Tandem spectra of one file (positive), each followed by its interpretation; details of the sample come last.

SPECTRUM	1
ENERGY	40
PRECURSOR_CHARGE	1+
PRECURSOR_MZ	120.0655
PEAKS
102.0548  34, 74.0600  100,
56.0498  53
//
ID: Likely formula C4H9NO3 ([M+H]+, ion C4H10NO3+). Likely class: Carboxylic acids and derivatives. Retention 12.9 min.
Structure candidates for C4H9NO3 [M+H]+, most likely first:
- 0.16 threonine, CC(O)C(N)C(=O)O
- 0.84 other
Peak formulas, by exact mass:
- 102.0548 C4H8NO2+ (loss of H2O)
- 74.0600 C3H8NO+ (loss of CH2O2)
- 56.0498 C3H6N+ (loss of CH2O2 + H2O)

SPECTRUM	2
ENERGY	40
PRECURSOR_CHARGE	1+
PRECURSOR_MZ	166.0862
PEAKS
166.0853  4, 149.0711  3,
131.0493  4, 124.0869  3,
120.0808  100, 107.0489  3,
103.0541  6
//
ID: C9H11NO2, seen as [M+H]+; assigned to Phenylalanine, NC(Cc1ccccc1)C(=O)O. Likely class: Carboxylic acids and derivatives. Retention 12.7 min.
Structure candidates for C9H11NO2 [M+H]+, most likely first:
- 0.94 Phenylalanine, NC(Cc1ccccc1)C(=O)O
- 0.06 other
Peak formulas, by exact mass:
- 166.0853 C9H12NO2+ (precursor)
- 131.0493 C9H7O+ (loss of H2O + NH3)
- 120.0808 C8H10N+ phenylalanine immonium
- 103.0541 C8H7+ (loss of CH5NO2)

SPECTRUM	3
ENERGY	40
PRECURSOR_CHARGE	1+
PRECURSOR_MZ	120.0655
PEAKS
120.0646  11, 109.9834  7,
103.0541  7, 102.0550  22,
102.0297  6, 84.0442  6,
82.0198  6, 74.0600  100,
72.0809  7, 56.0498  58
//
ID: Likely formula C4H9NO3 ([M+H]+, ion C4H10NO3+). Likely class: Carboxylic acids and derivatives. Retention 12.5 min.
Structure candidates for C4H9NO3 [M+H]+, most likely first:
- 0.16 threonine, CC(O)C(N)C(=O)O
- 0.84 other
Peak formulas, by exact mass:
- 120.0646 C4H10NO3+ (precursor)
- 102.0550 C4H8NO2+ (loss of H2O)
- 84.0442 C4H6NO+ (loss of 2 H2O)
- 74.0600 C3H8NO+ (loss of CH2O2)
- 56.0498 C3H6N+ (loss of CH2O2 + H2O)

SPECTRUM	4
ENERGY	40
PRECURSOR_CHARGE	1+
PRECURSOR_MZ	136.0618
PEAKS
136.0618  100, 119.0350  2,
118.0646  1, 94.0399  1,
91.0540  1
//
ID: The ion is C5H6N5+. May be an in-source fragment. Retention 12.4 min.
Peak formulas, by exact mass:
- 136.0618 C5H6N5+ (precursor)
- 119.0350 C5H3N4+ (loss of NH3)
- 94.0399 C4H4N3+ (loss of CH2N2)

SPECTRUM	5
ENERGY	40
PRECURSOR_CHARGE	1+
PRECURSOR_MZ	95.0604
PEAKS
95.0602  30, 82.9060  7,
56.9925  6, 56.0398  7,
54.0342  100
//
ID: The ion is C5H7N2+. Retention 12.9 min.
Peak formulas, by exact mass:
- 95.0602 C5H7N2+ (precursor)
- 54.0342 C3H4N+ (loss of C2H3N)

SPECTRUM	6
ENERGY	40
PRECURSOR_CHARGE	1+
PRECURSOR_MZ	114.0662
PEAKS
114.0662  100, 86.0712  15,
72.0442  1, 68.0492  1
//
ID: The ion is C4H8N3O+. May be an in-source fragment. Retention 12.5 min.
Peak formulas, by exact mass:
- 114.0662 C4H8N3O+ (precursor)
- 86.0712 C3H8N3+ (loss of CO)
- 72.0442 C3H6NO+ (loss of CH2N2)

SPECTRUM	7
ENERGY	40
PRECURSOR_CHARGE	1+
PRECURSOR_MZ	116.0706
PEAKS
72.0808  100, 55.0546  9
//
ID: The ion is C5H10NO2+. Retention 12.8 min.
Peak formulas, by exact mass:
- 72.0808 C4H10N+ (loss of CO2)
- 55.0546 C4H7+ (loss of CH3NO2)

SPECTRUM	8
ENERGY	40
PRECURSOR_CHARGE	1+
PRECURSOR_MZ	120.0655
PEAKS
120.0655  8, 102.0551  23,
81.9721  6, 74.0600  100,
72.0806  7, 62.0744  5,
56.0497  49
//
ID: Likely formula C4H9NO3 ([M+H]+, ion C4H10NO3+). Likely class: Carboxylic acids and derivatives. Retention 12.7 min.
Structure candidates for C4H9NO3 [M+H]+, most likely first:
- 0.16 threonine, CC(O)C(N)C(=O)O
- 0.84 other
Peak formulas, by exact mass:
- 120.0655 C4H10NO3+ (precursor)
- 102.0551 C4H8NO2+ (loss of H2O)
- 74.0600 C3H8NO+ (loss of CH2O2)
- 56.0497 C3H6N+ (loss of CH2O2 + H2O)

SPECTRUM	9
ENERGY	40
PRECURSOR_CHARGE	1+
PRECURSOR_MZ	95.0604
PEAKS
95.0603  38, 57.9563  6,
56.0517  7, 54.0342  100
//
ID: The ion is C5H7N2+. Retention 12.7 min.
Peak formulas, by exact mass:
- 95.0603 C5H7N2+ (precursor)
- 54.0342 C3H4N+ (loss of C2H3N)

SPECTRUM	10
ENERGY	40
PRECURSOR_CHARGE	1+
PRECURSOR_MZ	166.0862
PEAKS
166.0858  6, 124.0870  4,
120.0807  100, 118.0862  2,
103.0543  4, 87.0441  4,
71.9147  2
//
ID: C9H11NO2, seen as [M+H]+; assigned to Phenylalanine, NC(Cc1ccccc1)C(=O)O. Likely class: Carboxylic acids and derivatives. Retention 12.5 min.
Structure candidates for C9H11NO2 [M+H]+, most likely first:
- 0.93 Phenylalanine, NC(Cc1ccccc1)C(=O)O
- 0.07 other
Peak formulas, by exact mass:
- 166.0858 C9H12NO2+ (precursor)
- 120.0807 C8H10N+ phenylalanine immonium
- 87.0441 C4H7O2+ (loss of C5H5N)

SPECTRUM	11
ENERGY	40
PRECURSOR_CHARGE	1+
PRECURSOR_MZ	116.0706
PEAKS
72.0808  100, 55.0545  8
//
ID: The ion is C5H10NO2+. Retention 12.6 min.
Peak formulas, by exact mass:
- 72.0808 C4H10N+ (loss of CO2)
- 55.0545 C4H7+ (loss of CH3NO2)

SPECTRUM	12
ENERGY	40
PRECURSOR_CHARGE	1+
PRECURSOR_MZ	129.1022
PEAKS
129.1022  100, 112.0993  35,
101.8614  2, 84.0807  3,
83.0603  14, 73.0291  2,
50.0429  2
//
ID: The ion is C6H13N2O+. Retention 12.8 min.
Structure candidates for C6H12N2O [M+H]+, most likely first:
- 0.07 CCC1=NCCCN1O
- 0.06 1-ethyl-3-hydroxy-2-methyl-2H-imidazole, CCN1C=CN(O)C1C
- 0.05 1-oxido-4-aza-1-azoniabicyclo[2.2.2]octane, [O-][N+]12CCN(CC1)CC2
- 0.05 CCN1CCCC1=NO (in silico)
- 0.77 other
Peak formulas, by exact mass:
- 129.1022 C6H13N2O+ (precursor)
- 84.0807 C5H10N+ (loss of CH3NO)
- 83.0603 C4H7N2+ (loss of C2H6O)

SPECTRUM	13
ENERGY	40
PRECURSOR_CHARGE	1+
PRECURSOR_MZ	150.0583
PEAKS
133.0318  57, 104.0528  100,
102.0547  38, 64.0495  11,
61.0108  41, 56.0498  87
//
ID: C5H11NO2S, seen as [M+H]+. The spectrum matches Methionine, CSCCC(N)C(=O)O (MSI level 2). Class: Organic acids and derivatives / Carboxylic acids and derivatives. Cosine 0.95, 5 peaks. Retention 12.8 min.
Peak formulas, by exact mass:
- 133.0318 C5H9O2S+ (loss of NH3)
- 104.0528 C4H10NS+ (loss of CH2O2)
- 102.0547 C4H8NO2+ (loss of CH4S)
- 61.0108 C2H5S+ (loss of C3H7NO2)
- 56.0498 C3H6N+ (loss of C2H6O2S)

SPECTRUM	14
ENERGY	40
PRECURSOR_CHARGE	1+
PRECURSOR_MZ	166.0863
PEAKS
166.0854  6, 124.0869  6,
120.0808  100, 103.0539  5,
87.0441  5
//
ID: C9H11NO2, seen as [M+H]+; assigned to Phenylalanine, NC(Cc1ccccc1)C(=O)O. Likely class: Carboxylic acids and derivatives. Retention 12.9 min.
Structure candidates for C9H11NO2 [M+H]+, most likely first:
- 0.93 Phenylalanine, NC(Cc1ccccc1)C(=O)O
- 0.07 other
Peak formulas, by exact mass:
- 166.0854 C9H12NO2+ (precursor)
- 120.0808 C8H10N+ phenylalanine immonium
- 103.0539 C8H7+ (loss of CH5NO2)
- 87.0441 C4H7O2+ (loss of C5H5N)

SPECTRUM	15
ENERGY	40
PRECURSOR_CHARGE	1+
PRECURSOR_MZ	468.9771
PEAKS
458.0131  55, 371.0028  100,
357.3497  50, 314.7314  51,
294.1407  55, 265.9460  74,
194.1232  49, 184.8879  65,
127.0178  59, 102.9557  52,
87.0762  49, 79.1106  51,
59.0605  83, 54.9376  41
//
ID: No annotation. Retention 12.3 min.

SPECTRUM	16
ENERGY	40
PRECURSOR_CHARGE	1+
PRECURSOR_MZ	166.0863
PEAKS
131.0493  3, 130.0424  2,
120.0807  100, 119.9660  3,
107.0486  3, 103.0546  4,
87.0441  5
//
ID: C9H11NO2, seen as [M+H]+; assigned to Phenylalanine, NC(Cc1ccccc1)C(=O)O. Likely class: Carboxylic acids and derivatives. Retention 12.3 min.
Structure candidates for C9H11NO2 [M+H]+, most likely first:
- 0.93 Phenylalanine, NC(Cc1ccccc1)C(=O)O
- 0.07 other
Peak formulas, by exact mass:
- 120.0807 C8H10N+ phenylalanine immonium
- 103.0546 C8H7+ (loss of CH5NO2)
- 87.0441 C4H7O2+ (loss of C5H5N)

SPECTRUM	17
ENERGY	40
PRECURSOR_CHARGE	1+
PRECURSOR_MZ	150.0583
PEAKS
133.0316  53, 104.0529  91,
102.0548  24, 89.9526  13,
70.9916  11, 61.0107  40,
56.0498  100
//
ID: [M+H]+ of Methionine (C5H11NO2S); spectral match. CSCCC(N)C(=O)O. Belongs to Organic acids and derivatives / Carboxylic acids and derivatives. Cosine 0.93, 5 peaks. Retention 12.4 min.
Peak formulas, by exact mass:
- 133.0316 C5H9O2S+ (loss of NH3)
- 104.0529 C4H10NS+ (loss of CH2O2)
- 102.0548 C4H8NO2+ (loss of CH4S)
- 61.0107 C2H5S+ (loss of C3H7NO2)
- 56.0498 C3H6N+ (loss of C2H6O2S)

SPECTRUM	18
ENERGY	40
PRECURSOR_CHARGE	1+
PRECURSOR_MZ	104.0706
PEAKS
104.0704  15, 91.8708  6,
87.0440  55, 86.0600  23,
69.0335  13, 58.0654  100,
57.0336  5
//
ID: The ion is C4H10NO2+. Retention 12.3 min.
Peak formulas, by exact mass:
- 104.0704 C4H10NO2+ (precursor)
- 87.0440 C4H7O2+ (loss of NH3)
- 86.0600 C4H8NO+ (loss of H2O)
- 69.0335 C4H5O+ (loss of H2O + NH3)
- 58.0654 C3H8N+ (loss of CH2O2)
- 57.0336 C3H5O+ (loss of CH5NO)

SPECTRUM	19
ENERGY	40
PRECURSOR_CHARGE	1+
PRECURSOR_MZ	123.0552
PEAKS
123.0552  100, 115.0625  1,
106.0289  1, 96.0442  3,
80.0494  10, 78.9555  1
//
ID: C6H6N2O, seen as [M+H]+; assigned to Nicotinamide, NC(=O)c1cccnc1. Likely class: Pyridines and derivatives. Retention 12.6 min.
Structure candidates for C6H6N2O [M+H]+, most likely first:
- 0.91 Nicotinamide, NC(=O)c1cccnc1
- 0.09 other
Peak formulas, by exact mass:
- 123.0552 C6H7N2O+ (precursor)
- 106.0289 C6H4NO+ (loss of NH3)
- 96.0442 C5H6NO+ (loss of HCN)
- 80.0494 C5H6N+ (loss of HNCO)

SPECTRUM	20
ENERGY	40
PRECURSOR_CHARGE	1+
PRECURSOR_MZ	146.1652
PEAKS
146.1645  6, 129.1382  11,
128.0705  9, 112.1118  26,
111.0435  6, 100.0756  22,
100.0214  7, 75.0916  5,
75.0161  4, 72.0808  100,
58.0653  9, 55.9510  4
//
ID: Putatively spermidine (C7H19N3, [M+H]+): NCCCCNCCCN. Class: Organonitrogen compounds. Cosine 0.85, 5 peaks. Retention 12.6 min.
Peak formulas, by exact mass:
- 146.1645 C7H20N3+ (precursor)
- 129.1382 C7H17N2+ (loss of NH3)
- 75.0916 C3H11N2+ (loss of C4H9N)
- 72.0808 C4H10N+ (piece *CCCCN)
- 58.0653 C3H8N+ (loss of C4H12N2)

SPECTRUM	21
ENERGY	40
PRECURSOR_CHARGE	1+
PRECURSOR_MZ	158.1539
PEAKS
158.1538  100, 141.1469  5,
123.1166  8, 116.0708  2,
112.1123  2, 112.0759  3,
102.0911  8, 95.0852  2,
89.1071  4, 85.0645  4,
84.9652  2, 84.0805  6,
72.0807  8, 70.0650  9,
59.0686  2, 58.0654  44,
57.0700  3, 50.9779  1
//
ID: Likely formula C9H19NO ([M+H]+, ion C9H20NO+). Retention 12.9 min.
Structure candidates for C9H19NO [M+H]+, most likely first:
- 0.44 2,2,6,6-Tetramethyl-4-piperidinol, CC1(C)CC(O)CC(C)(C)N1
- 0.56 other
Peak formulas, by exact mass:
- 158.1538 C9H20NO+ (precursor)
- 123.1166 C9H15+ (loss of H2O + NH3)
- 112.1123 C7H14N+ (loss of C2H6O)
- 102.0911 C5H12NO+ (loss of C4H8)
- 95.0852 C7H11+ (loss of C2H9NO)
- 85.0645 C5H9O+ (loss of C4H11N)
- 84.0805 C5H10N+ (loss of C4H10O)
- 72.0807 C4H10N+ (loss of C5H10O)
- 70.0650 C4H8N+ (loss of C5H12O)
- 58.0654 C3H8N+
- 57.0700 C4H9+

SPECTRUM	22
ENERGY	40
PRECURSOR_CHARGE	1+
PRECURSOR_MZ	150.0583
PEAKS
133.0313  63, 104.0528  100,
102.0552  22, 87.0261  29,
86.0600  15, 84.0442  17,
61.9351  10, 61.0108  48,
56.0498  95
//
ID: Level 2: Methionine | C5H11NO2S | [M+H]+ | CSCCC(N)C(=O)O Isomers are not excluded. Belongs to Organic acids and derivatives / Carboxylic acids and derivatives. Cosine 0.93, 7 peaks. Retention 12.6 min.
Peak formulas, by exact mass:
- 133.0313 C5H9O2S+ (loss of NH3)
- 104.0528 C4H10NS+ (loss of CH2O2)
- 102.0552 C4H8NO2+ (loss of CH4S)
- 87.0261 C4H7S+ (loss of CH5NO2)
- 84.0442 C4H6NO+ (loss of CH6OS)
- 61.0108 C2H5S+ (loss of C3H7NO2)
- 56.0498 C3H6N+ (loss of C2H6O2S)

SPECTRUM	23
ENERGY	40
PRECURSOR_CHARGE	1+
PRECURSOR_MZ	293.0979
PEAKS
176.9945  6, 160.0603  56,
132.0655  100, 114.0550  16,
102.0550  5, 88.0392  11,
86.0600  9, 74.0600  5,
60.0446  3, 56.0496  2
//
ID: EDTA, C10H16N2O8, [M+H]+, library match (level 2). SMILES C(C(=O)O)N(CCN(CC(=O)O)CC(=O)O)CC(=O)O. Belongs to Organic acids and derivatives / Carboxylic acids and derivatives. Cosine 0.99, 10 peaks. Retention 12.6 min.
Peak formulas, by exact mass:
- 160.0603 C6H10NO4+ (piece *CCN(CC(=O)O)CC(=O)O)
- 132.0655 C5H10NO3+
- 114.0550 C5H8NO2+
- 102.0550 C4H8NO2+
- 88.0392 C3H6NO2+
- 86.0600 C4H8NO+
- 74.0600 C3H8NO+
- 60.0446 C2H6NO+
- 56.0496 C3H6N+

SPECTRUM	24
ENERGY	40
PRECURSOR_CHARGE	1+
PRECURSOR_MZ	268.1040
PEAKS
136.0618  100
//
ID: The ion is C10H14N5O4+. Retention 12.5 min.
Structure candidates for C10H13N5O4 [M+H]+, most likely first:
- 0.16 2-(hydroxymethyl)-5-(2-imino-1H-purin-9-yl)oxolane-3,4-diol, N=c1nc2c(c[nH]1)ncn2C1OC(CO)C(O)C1O
- 0.07 Adenosine, Nc1ncnc2c1ncn2C1OC(CO)C(O)C1O
- 0.04 2-(6-aminopurin-9-yl)oxane-3,4,5-triol, Nc1ncnc2c1ncn2C1OCC(O)C(O)C1O
- 0.04 Nc1nncc2c1ncn2C1OC(CO)C(O)C1O
- 0.69 other
Peak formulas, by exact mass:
- 136.0618 C5H6N5+

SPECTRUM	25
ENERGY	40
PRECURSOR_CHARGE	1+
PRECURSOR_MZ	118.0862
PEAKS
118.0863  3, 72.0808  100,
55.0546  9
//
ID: The ion is C5H12NO2+. Likely class: Carboxylic acids and derivatives. Retention 12.4 min.
Peak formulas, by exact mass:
- 118.0863 C5H12NO2+ (precursor)
- 72.0808 C4H10N+ (loss of CH2O2)
- 55.0546 C4H7+ (loss of CH5NO2)

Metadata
Organism or sample type: Homo sapiens
MS platform: Thermo Q Exactive Plus Orbitrap
Material: tumor-infiltrating myeloid cells
Clinical group: glioblastoma
This injection: chromatography: HILIC; Water''s Xbridge amide (100 x 3mm, 3.5 um); treatment: Tumor
Study: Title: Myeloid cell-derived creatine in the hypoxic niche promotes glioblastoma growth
